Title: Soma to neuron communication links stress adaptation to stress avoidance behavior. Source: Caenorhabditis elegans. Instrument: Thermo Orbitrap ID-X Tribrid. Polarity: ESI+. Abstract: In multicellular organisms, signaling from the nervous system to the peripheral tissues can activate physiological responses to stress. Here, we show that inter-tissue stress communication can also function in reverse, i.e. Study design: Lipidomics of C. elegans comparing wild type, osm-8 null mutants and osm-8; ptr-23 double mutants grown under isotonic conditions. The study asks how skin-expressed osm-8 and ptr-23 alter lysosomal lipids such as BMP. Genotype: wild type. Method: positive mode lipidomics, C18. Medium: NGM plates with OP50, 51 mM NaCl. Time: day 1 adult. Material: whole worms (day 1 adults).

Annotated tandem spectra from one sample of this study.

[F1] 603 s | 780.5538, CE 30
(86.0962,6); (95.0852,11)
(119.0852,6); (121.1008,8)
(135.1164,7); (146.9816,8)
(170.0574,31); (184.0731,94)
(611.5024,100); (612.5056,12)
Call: [M+H]+ of PC 36:5, C44H78NO8P. Estimated probability 0.92.
Peak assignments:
  611.5024: C40H67O4+
  184.0731: C5H15NO4P+
  170.0574: C4H13NO4P+
  135.1164: C10H15+
  121.1008: C9H13+
  119.0852: C9H11+
  95.0852: C7H11+
  86.0962: C5H12N+

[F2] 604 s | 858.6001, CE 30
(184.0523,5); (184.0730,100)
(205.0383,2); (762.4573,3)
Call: C50H85NO8P+; most likely C50H84NO8P as [M+H]+. No structure assigned. Estimated probability 0.92.
Peak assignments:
  184.0730: C5H15NO4P+

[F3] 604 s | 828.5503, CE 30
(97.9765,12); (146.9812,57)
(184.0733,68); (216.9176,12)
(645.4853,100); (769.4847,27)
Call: C46H80NNaO8P+; most likely C46H80NO8P as [M+Na]+. No structure assigned. Class: Glycerophospholipids. Estimated probability 0.94.
Peak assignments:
  146.9812: C2H5NaO4P+

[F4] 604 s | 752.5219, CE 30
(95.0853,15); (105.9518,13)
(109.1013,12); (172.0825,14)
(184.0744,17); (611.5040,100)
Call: Ion formula C42H75NO8P+; adduct and structure open. Class: Glycerophospholipids. Estimated probability 0.99.
Peak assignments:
  184.0744: C12H10NO+
  109.1013: C8H13+
  95.0853: C7H11+

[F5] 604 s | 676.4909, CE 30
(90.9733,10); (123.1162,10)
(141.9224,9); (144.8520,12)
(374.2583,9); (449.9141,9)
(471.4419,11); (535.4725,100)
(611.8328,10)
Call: phosphatidylethanolamine; PE 31:1; C36H70NO8P; [M+H]+.
Peak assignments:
  535.4725: C34H63O4+
  471.4419: C32H57NO+•
  123.1162: C9H15+

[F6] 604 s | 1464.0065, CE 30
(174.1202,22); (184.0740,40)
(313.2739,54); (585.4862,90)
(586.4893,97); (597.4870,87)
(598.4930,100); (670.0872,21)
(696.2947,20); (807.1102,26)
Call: Unassigned.

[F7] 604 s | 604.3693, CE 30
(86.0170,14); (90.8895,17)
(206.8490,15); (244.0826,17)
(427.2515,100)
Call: Not annotated.

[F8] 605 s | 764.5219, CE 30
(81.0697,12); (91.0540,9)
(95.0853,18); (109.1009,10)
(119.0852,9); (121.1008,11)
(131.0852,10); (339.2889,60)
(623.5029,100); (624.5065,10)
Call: PE 38:6, C43H74NO8P, [M+H]+; phosphatidylethanolamine by its class-specific fragments.
Peak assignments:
  623.5029: C41H67O4+
  339.2889: C21H39O3+
  131.0852: C10H11+
  121.1008: C9H13+
  119.0852: C9H11+
  109.1009: C8H13+
  95.0853: C7H11+
  91.0540: C7H7+
  81.0697: C6H9+

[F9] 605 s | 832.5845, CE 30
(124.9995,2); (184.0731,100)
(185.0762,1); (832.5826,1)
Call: C48H83NO8P+; most likely C48H82NO8P as [M+H]+. No structure assigned. Estimated probability 0.99.
Peak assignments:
  832.5826: C48H83NO8P+ precursor
  184.0731: C5H15NO4P+

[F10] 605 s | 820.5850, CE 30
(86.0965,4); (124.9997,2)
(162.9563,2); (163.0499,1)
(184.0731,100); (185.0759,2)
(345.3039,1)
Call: Ion formula C47H83NO8P+; adduct and structure open. Class: Glycerophospholipids. Estimated probability 0.99.
Peak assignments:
  184.0731: C5H15NO4P+

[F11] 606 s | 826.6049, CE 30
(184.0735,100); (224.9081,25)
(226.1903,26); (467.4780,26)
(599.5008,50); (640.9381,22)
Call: Unassigned.

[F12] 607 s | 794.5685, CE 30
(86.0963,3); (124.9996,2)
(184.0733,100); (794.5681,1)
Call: C45H81NO8P+; most likely C45H80NO8P as [M+H]+. No structure assigned. Class: Glycerophospholipids. Estimated probability 1.00.
Peak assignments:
  794.5681: C45H81NO8P+ precursor
  184.0733: C5H15NO4P+

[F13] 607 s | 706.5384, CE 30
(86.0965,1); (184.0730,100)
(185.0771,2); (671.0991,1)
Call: C38H77NO8P+; most likely C38H76NO8P as [M+H]+. No structure assigned. Class: Glycerophospholipids. Estimated probability 0.97.
Peak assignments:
  184.0730: C5H15NO4P+

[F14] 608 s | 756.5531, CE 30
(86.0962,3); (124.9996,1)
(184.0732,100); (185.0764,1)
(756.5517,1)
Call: C42H79NO8P+; most likely C42H78NO8P as [M+H]+. No structure assigned. Class: Glycerophospholipids. Estimated probability 0.98.
Peak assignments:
  756.5517: C42H79NO8P+ precursor
  184.0732: C5H15NO4P+

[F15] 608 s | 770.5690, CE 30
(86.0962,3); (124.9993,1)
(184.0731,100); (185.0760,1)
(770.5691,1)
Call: C43H81NO8P+; most likely C43H80NO8P as [M+H]+. No structure assigned. Class: Glycerophospholipids. Estimated probability 0.98.
Peak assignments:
  770.5691: C43H81NO8P+ precursor
  184.0731: C5H15NO4P+

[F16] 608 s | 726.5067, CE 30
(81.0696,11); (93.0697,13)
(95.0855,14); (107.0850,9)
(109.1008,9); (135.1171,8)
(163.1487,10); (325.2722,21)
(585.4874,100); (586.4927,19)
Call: [M+H]+ of PE 35:4, C40H72NO8P (rule-based lipid annotation).
Peak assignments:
  585.4874: C38H65O4+
  325.2722: C20H37O3+
  163.1487: C12H19+
  135.1171: C10H15+
  109.1008: C8H13+
  107.0850: C8H11+
  95.0855: C7H11+
  93.0697: C7H9+
  81.0696: C6H9+

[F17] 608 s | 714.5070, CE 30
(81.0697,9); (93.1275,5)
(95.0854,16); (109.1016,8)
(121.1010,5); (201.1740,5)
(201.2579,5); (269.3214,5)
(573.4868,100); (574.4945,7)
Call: phosphatidylethanolamine; PE 34:3; C39H72NO8P; [M+H]+.
Peak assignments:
  574.4945: C33H69NO4P+
  573.4868: C37H65O4+
  121.1010: C9H13+
  109.1016: C8H13+
  95.0854: C7H11+
  81.0697: C6H9+

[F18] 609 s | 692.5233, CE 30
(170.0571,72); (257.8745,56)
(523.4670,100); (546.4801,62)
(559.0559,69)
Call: No annotation.

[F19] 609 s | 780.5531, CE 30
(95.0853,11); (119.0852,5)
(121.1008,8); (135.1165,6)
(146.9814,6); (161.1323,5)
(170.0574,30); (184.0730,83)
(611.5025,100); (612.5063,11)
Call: [M+H]+ of PC 36:5, C44H78NO8P. Estimated probability 0.92.
Peak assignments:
  611.5025: C40H67O4+
  184.0730: C5H15NO4P+
  170.0574: C4H13NO4P+
  161.1323: C12H17+
  135.1165: C10H15+
  121.1008: C9H13+
  119.0852: C9H11+
  95.0853: C7H11+

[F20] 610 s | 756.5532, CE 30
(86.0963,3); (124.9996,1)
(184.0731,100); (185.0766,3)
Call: C42H79NO8P+; most likely C42H78NO8P as [M+H]+. No structure assigned. Estimated probability 0.95.
Peak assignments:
  184.0731: C5H15NO4P+
